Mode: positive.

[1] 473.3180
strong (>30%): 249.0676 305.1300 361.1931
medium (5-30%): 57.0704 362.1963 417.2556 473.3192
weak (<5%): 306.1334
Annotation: C29H46O3P+; most likely C29H45O3P as [M+H]+. No structure assigned. Class: Benzene and substituted derivatives. (p = 0.94). RT 9.1 min.
Peak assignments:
  57.0704 = C4H9+
  249.0676 = C13H14O3P+
  305.1300 = C17H22O3P+
  361.1931 = C21H30O3P+
  417.2556 = C25H38O3P+ loss of C4H8
  473.3192 = C29H46O3P+ precursor
Candidates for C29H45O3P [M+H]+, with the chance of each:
  CC(C)(C)c1ccc(OP(C)(=O)Oc2ccc(C(C)(C)C)cc2C(C)(C)C)c(C(C)(C)C)c1 (0.25)
  bis(2,4-ditert-butylphenyl) methyl phosphite, COP(Oc1ccc(C(C)(C)C)cc1C(C)(C)C)Oc1ccc(C(C)(C)C)cc1C(C)(C)C (0.14)
  Cc1cc(C(C)(C)C)c(OP(O)Oc2ccc(C(C)(C)C)cc2C(C)(C)C)c(C(C)(C)C)c1 (0.11)
  not listed (0.50)

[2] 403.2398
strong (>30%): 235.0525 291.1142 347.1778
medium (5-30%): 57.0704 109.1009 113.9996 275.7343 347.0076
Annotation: C24H36O3P+; most likely C24H35O3P as [M+H]+. No structure assigned. Class: Benzene and substituted derivatives. (p = 0.97). RT 9.1 min.
Peak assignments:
  57.0704 = C4H9+
  109.1009 = C8H13+
  235.0525 = C12H12O3P+
  291.1142 = C16H20O3P+
  347.1778 = C20H28O3P+ loss of C4H8
Candidates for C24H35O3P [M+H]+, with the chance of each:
  CC(C)(C)c1ccc(OP(O)Oc2ccc(C(C)(C)C)cc2C(C)(C)C)cc1 (0.12)
  CC(C)(C)c1ccc(OP(O)Oc2ccccc2C(C)(C)C)c(C(C)(C)C)c1 (0.09)
  CCCCOP(Oc1ccc(C(C)(C)C)cc1)Oc1ccc(C(C)(C)C)cc1 (in silico) (0.04)
  not listed (0.75)

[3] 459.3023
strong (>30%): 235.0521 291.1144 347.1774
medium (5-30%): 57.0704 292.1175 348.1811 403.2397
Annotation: C28H44O3P+; most likely C28H43O3P as [M+H]+. No structure assigned. Class: Benzene and substituted derivatives. (p = 0.91). RT 9.1 min.
Peak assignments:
  57.0704 = C4H9+
  235.0521 = C12H12O3P+
  291.1144 = C16H20O3P+
  347.1774 = C20H28O3P+
  403.2397 = C24H36O3P+ loss of C4H8
Candidates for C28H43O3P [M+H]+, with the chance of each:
  bis(2,4-ditert-butylphenyl) hydrogen phosphite, CC(C)(C)c1ccc(OP(O)Oc2ccc(C(C)(C)C)cc2C(C)(C)C)c(C(C)(C)C)c1 (0.49)
  bis(3,5-ditert-butylphenyl) hydrogen phosphite, CC(C)(C)c1cc(OP(O)Oc2cc(C(C)(C)C)cc(C(C)(C)C)c2)cc(C(C)(C)C)c1 (0.03)
  bis(3,4-ditert-butylphenyl) hydrogen phosphite, CC(C)(C)c1ccc(OP(O)Oc2ccc(C(C)(C)C)c(C(C)(C)C)c2)cc1C(C)(C)C (0.03)
  not listed (0.45)

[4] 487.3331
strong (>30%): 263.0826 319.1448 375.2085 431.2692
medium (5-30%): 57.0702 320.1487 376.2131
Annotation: C30H48O3P+; most likely C30H47O3P as [M+H]+. No structure assigned. Class: Benzene and substituted derivatives. (p = 0.97). RT 9.2 min.
Peak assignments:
  57.0702 = C4H9+
  263.0826 = C14H16O3P+
  319.1448 = C18H24O3P+
  375.2085 = C22H32O3P+
Candidates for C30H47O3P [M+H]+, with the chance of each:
  CCP(=O)(Oc1ccc(C(C)(C)C)cc1C(C)(C)C)Oc1ccc(C(C)(C)C)cc1C(C)(C)C (in silico) (0.08)
  bis(2,4-ditert-butyl-6-methylphenyl) hydrogen phosphite, Cc1cc(C(C)(C)C)cc(C(C)(C)C)c1OP(O)Oc1c(C)cc(C(C)(C)C)cc1C(C)(C)C (0.06)
  bis(2,4-ditert-butylphenyl) ethyl phosphite, CCOP(Oc1ccc(C(C)(C)C)cc1C(C)(C)C)Oc1ccc(C(C)(C)C)cc1C(C)(C)C (0.04)
  bis(2,6-ditert-butyl-4-methylphenyl) hydrogen phosphite, Cc1cc(C(C)(C)C)c(OP(O)Oc2c(C(C)(C)C)cc(C)cc2C(C)(C)C)c(C(C)(C)C)c1 (0.04)
  not listed (0.78)

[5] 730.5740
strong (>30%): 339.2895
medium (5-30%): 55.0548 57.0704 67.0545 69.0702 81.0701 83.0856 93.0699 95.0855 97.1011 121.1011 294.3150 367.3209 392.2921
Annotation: Composition C41H81NO7P+; not identified further. Class: Glycerophospholipids. (p = 1.00). RT 9.3 min.
Peak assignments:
  55.0548 = C4H7+
  57.0704 = C4H9+
  67.0545 = C5H7+
  69.0702 = C5H9+
  81.0701 = C6H9+
  83.0856 = C6H11+
  93.0699 = C7H9+
  95.0855 = C7H11+
  97.1011 = C7H13+
  121.1011 = C9H13+
  294.3150 = C20H40N+
  339.2895 = C21H39O3+
  367.3209 = C23H43O3+
  392.2921 = C20H43NO4P+

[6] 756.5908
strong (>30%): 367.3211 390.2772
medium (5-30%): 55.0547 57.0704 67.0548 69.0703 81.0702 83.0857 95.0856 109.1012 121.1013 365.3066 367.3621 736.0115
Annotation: C43H83NO7P+; most likely C43H82NO7P as [M+H]+. No structure assigned. Class: Glycerophospholipids. (p = 1.00). RT 9.5 min.
Peak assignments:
  55.0547 = C4H7+
  57.0704 = C4H9+
  67.0548 = C5H7+
  69.0703 = C5H9+
  81.0702 = C6H9+
  83.0857 = C6H11+
  95.0856 = C7H11+
  109.1012 = C8H13+
  121.1013 = C9H13+
  365.3066 = C23H41O3+
  367.3211 = C23H43O3+
  390.2772 = C20H41NO4P+

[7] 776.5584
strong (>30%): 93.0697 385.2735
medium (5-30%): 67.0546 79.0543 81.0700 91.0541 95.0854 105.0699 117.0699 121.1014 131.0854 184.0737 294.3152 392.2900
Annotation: Composition C45H79NO7P+; not identified further. Class: Glycerophospholipids. (p = 0.99). RT 9.6 min.
Peak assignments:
  67.0546 = C5H7+
  79.0543 = C6H7+
  81.0700 = C6H9+
  91.0541 = C7H7+
  93.0697 = C7H9+
  95.0854 = C7H11+
  105.0699 = C8H9+
  117.0699 = C9H9+
  121.1014 = C9H13+
  131.0854 = C10H11+
  184.0737 = C5H15NO4P+
  294.3152 = C20H40N+
  385.2735 = C25H37O3+

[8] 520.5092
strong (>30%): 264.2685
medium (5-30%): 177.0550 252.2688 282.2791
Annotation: ceramide; Cer 18:1;O2/16:0; C34H67NO3; [M+H-H2O]+. Double-bond positions are not determined. RT 9.6 min.
Peak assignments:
  252.2688 = C17H34N+
  264.2685 = C18H34N+
  282.2791 = C18H36NO+

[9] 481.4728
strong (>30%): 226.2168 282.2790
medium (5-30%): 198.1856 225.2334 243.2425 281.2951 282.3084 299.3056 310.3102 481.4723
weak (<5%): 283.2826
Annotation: C30H61N2O2+; most likely C30H60N2O2 as [M+H]+. No structure assigned. (p = 0.97). RT 9.7 min.
Peak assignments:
  198.1856 = C12H24NO+
  225.2334 = C14H29N2+
  226.2168 = C14H28NO+
  243.2425 = C14H31N2O+
  281.2951 = C18H37N2+
  282.2790 = C18H36NO+
  299.3056 = C18H39N2O+
  310.3102 = C20H40NO+
  481.4723 = C30H61N2O2+ precursor
Candidates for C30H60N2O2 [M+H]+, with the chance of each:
  CCCCCCCCCCCCCCCC(=O)NCCNC(=O)CCCCCCCCCCC (in silico) (0.18)
  not listed (0.82)

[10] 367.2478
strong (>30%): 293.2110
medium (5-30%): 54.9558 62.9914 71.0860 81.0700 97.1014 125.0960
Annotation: The ion is best explained as C21H35O5+. RT 9.8 min.
Peak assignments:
  71.0860 = C5H11+
  81.0700 = C6H9+
  97.1014 = C7H13+
  125.0960 = C8H13O+
  293.2110 = C18H29O3+ loss of C3H6O2

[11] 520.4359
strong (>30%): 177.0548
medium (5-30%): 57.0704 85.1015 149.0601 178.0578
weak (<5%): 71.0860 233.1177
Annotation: C32H58NO4+; most likely C32H54O4 as [M+NH4]+. No structure assigned. (p = 0.97). RT 10.0 min.
Peak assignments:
  57.0704 = C4H9+
  71.0860 = C5H11+
  85.1015 = C6H13+
  149.0601 = C9H9O2+
  177.0548 = C10H9O3+
  233.1177 = C14H17O3+

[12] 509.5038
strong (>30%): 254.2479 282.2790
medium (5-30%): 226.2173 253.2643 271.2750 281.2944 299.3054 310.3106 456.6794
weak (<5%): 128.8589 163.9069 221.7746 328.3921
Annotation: C32H65N2O2+; most likely C32H64N2O2 as [M+H]+. No structure assigned. Class: Fatty Acyls. (p = 0.93). RT 10.3 min.
Peak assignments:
  226.2173 = C14H28NO+
  253.2643 = C16H33N2+
  254.2479 = C16H32NO+
  271.2750 = C16H35N2O+
  281.2944 = C18H37N2+
  282.2790 = C18H36NO+
  299.3054 = C18H39N2O+
  310.3106 = C20H40NO+
Candidates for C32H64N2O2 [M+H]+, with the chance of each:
  N-[2-(tetradecanoylamino)ethyl]hexadecanamide, CCCCCCCCCCCCCCCC(=O)NCCNC(=O)CCCCCCCCCCCCC (0.50)
  not listed (0.50)

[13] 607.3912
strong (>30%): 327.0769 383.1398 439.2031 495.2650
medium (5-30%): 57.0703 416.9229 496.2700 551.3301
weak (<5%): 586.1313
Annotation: C38H56O4P+; most likely C38H55O4P as [M+H]+. No structure assigned. Class: Organic phosphoric acids and derivatives. (p = 0.96). RT 10.5 min.
Peak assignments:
  57.0703 = C4H9+
  327.0769 = C18H16O4P+
  383.1398 = C22H24O4P+
  439.2031 = C26H32O4P+
  495.2650 = C30H40O4P+
  551.3301 = C34H48O4P+ loss of C4H8
Candidates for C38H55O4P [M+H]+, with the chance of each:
  CC(C)(C)c1ccc(OP(=O)(Oc2ccc(C(C)(C)C)cc2C(C)(C)C)Oc2ccc(C(C)(C)C)cc2C(C)(C)C)cc1 (in silico) (0.15)
  (2-tert-butylphenyl) bis(2,4-ditert-butylphenyl) phosphate, CC(C)(C)c1ccc(OP(=O)(Oc2ccccc2C(C)(C)C)Oc2ccc(C(C)(C)C)cc2C(C)(C)C)c(C(C)(C)C)c1 (0.14)
  not listed (0.71)

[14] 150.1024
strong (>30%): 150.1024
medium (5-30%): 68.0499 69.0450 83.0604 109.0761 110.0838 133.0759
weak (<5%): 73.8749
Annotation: Composition C8H12N3+; not identified further. (p = 1.00). RT 11.0 min.
Peak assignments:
  68.0499 = C4H6N+ loss of C4H6N2
  69.0450 = C3H5N2+ loss of C5H7N
  83.0604 = C4H7N2+ loss of C4H5N
  109.0761 = C6H9N2+ loss of C2H3N
  133.0759 = C8H9N2+ loss of NH3
  150.1024 = C8H12N3+ precursor

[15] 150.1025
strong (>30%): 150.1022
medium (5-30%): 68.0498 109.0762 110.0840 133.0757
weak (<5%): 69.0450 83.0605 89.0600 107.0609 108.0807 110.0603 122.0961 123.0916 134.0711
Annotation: Composition C8H12N3+; not identified further. (p = 1.00). RT 11.7 min.
Peak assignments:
  68.0498 = C4H6N+ loss of C4H6N2
  69.0450 = C3H5N2+ loss of C5H7N
  83.0605 = C4H7N2+ loss of C4H5N
  107.0609 = C6H7N2+ loss of C2H5N
  108.0807 = C7H10N+ loss of CH2N2
  109.0762 = C6H9N2+ loss of C2H3N
  123.0916 = C7H11N2+ loss of HCN
  133.0757 = C8H9N2+ loss of NH3
  134.0711 = C7H8N3+ loss of CH4
  150.1022 = C8H12N3+ precursor

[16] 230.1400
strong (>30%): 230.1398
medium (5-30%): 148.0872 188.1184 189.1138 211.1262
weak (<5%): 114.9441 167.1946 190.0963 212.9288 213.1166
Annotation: Composition C12H16N5+; not identified further. Class: Diazines. (p = 0.99). RT 11.7 min.
Peak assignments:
  148.0872 = C8H10N3+ loss of C4H6N2
  188.1184 = C11H14N3+ loss of CH2N2
  189.1138 = C10H13N4+ loss of C2H3N
  230.1398 = C12H16N5+ precursor

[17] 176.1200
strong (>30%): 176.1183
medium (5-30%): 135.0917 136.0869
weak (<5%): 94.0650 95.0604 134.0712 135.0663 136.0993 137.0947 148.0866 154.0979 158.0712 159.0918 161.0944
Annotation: Composition C10H14N3+; not identified further. (p = 0.92). RT 11.8 min.
Peak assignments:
  94.0650 = C6H8N+ loss of C4H6N2
  95.0604 = C5H7N2+ loss of C5H7N
  134.0712 = C7H8N3+ loss of C3H6
  135.0917 = C8H11N2+ loss of C2H3N
  136.0869 = C7H10N3+ loss of C3H4
  136.0993 = C8H12N2+•
  148.0866 = C8H10N3+ loss of C2H4
  159.0918 = C10H11N2+ loss of NH3
  161.0944 = C9H11N3+•
  176.1183 = C10H14N3+ precursor

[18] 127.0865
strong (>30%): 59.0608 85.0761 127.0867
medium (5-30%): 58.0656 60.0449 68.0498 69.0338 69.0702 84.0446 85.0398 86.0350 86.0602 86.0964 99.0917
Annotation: Composition C6H11N2O+; not identified further. (p = 1.00). RT 11.8 min.
Peak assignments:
  58.0656 = C3H8N+ loss of C3H3NO
  59.0608 = C2H7N2+ loss of C4H4O
  60.0449 = C2H6NO+ loss of C4H5N
  68.0498 = C4H6N+ loss of C2H5NO
  69.0338 = C4H5O+ loss of C2H6N2
  69.0702 = C5H9+ loss of CH2N2O
  84.0446 = C4H6NO+ loss of C2H5N
  85.0398 = C3H5N2O+ loss of C3H6
  85.0761 = C4H9N2+ loss of C2H2O
  86.0602 = C4H8NO+ loss of C2H3N
  99.0917 = C5H11N2+ loss of CO
  127.0867 = C6H11N2O+ precursor

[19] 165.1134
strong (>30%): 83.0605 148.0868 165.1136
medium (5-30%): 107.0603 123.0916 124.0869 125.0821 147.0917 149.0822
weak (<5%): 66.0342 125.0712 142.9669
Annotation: Composition C8H13N4+; not identified further. (p = 1.00). RT 11.8 min.
Peak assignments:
  66.0342 = C4H4N+ loss of C4H9N3
  83.0605 = C4H7N2+ loss of C4H6N2
  107.0603 = C6H7N2+ loss of C2H6N2
  123.0916 = C7H11N2+ loss of CH2N2
  124.0869 = C6H10N3+ loss of C2H3N
  125.0821 = C5H9N4+ loss of C3H4
  148.0868 = C8H10N3+ loss of NH3
  149.0822 = C7H9N4+ loss of CH4
  165.1136 = C8H13N4+ precursor

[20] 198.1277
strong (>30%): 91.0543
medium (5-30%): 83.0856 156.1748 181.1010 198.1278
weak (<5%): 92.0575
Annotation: Composition C14H16N+; not identified further. Class: Benzene and substituted derivatives. (p = 1.00). RT 11.8 min.
Peak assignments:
  83.0856 = C6H11+
  91.0543 = C7H7+
  181.1010 = C14H13+ loss of NH3
  198.1278 = C14H16N+ precursor

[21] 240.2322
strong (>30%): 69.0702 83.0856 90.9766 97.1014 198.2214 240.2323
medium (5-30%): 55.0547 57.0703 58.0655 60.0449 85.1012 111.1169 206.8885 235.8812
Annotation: Composition C15H30NO+; not identified further. (p = 1.00). RT 11.8 min.
Peak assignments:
  55.0547 = C4H7+
  57.0703 = C4H9+
  58.0655 = C3H8N+
  60.0449 = C2H6NO+
  69.0702 = C5H9+
  83.0856 = C6H11+
  85.1012 = C6H13+
  97.1014 = C7H13+
  111.1169 = C8H15+
  198.2214 = C13H28N+ loss of C2H2O
  240.2323 = C15H30NO+ precursor

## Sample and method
Species: Mus musculus
Acquired on: Q Exactive
Preparation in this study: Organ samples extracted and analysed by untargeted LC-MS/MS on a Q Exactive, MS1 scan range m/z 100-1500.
Material: thymus
Sex: female
Title: ABX 3D Mouse Plates 22-28
